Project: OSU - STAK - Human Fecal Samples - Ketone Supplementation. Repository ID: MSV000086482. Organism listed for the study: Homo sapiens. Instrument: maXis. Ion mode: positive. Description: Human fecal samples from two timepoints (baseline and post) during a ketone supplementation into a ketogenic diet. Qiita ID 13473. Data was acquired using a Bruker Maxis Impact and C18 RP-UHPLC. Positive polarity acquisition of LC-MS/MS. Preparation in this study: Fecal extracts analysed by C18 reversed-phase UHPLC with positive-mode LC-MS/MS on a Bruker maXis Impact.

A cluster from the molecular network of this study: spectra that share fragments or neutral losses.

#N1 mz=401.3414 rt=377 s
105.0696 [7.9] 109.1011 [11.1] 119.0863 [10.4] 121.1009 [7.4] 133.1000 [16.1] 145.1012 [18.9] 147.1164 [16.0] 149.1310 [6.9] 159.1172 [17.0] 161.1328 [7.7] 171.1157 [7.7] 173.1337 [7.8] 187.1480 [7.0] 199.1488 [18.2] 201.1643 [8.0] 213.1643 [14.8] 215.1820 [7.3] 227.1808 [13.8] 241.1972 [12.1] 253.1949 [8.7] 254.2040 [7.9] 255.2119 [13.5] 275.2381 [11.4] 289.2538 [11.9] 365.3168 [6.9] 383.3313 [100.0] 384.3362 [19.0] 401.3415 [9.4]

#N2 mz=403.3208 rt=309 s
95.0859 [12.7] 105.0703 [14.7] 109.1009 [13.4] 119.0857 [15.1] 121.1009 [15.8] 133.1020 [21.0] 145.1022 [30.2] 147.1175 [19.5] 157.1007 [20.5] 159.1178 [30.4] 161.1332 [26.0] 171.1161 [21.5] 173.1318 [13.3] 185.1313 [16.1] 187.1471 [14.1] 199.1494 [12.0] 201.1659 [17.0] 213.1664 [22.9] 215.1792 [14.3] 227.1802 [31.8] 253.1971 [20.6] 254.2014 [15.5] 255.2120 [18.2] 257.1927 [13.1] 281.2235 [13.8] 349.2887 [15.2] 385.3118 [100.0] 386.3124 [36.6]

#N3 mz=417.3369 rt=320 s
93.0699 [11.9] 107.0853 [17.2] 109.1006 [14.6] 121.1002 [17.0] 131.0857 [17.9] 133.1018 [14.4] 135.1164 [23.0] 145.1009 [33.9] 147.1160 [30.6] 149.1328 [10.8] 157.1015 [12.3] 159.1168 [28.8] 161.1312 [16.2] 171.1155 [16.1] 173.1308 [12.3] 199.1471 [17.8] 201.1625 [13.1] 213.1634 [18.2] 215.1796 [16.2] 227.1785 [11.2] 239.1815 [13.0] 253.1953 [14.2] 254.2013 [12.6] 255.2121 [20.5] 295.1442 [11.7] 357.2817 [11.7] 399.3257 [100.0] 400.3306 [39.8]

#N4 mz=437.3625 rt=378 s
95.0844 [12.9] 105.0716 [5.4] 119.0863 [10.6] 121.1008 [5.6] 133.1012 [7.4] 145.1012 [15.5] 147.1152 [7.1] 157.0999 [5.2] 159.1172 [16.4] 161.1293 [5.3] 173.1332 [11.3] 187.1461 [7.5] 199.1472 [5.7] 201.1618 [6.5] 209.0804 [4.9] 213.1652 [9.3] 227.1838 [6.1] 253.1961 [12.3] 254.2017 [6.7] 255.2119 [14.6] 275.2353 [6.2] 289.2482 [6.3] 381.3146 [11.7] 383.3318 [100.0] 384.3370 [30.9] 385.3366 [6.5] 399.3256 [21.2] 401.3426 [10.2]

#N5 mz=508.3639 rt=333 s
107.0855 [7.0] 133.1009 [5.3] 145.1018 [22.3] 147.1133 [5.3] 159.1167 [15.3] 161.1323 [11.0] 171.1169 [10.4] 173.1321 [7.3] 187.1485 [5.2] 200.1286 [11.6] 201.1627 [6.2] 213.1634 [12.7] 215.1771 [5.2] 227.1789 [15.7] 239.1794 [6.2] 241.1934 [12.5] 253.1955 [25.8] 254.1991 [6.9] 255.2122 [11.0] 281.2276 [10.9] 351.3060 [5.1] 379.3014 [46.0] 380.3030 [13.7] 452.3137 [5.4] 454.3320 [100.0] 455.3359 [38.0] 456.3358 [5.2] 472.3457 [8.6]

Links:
N1 to N4: +36.0211, +H4O2
N4 to N5: +71.0014, +C2HNO2
N1 to N3: +15.9955, +O
N1 to N2: +1.9793, +O -CH2

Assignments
N4: [M+H]+ of 5beta-Cholestane-3alpha,7alpha,12alpha,26-tetrol (C27H48O4); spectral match. CC(CO)CCCC(C)C1CCC2C3C(O)CC4CC(O)CCC4(C)C3CC(O)C12C
N1: The precursor loses H2O (water) to 383.3313. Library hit: 5beta-Cholestane-3alpha,7alpha,12alpha,26-tetrol; C27H48O4; [M+H-2H2O]+; C1CC(O)CC2CC(O)C3C(CC(O)C4(C)C(C(C)CCCC(C)CO)CCC34)C12C.
N5: C29H50NO6+; most likely C29H49NO6 as [M+H]+. No structure assigned. Likely class: Steroids and steroid derivatives.
N3: Ion formula C27H45O3+; adduct and structure open. Likely class: Steroids and steroid derivatives.
N2: C26H43O3+; most likely C26H46O5 as [M+H-2H2O]+. No structure assigned. Likely class: Steroids and steroid derivatives.
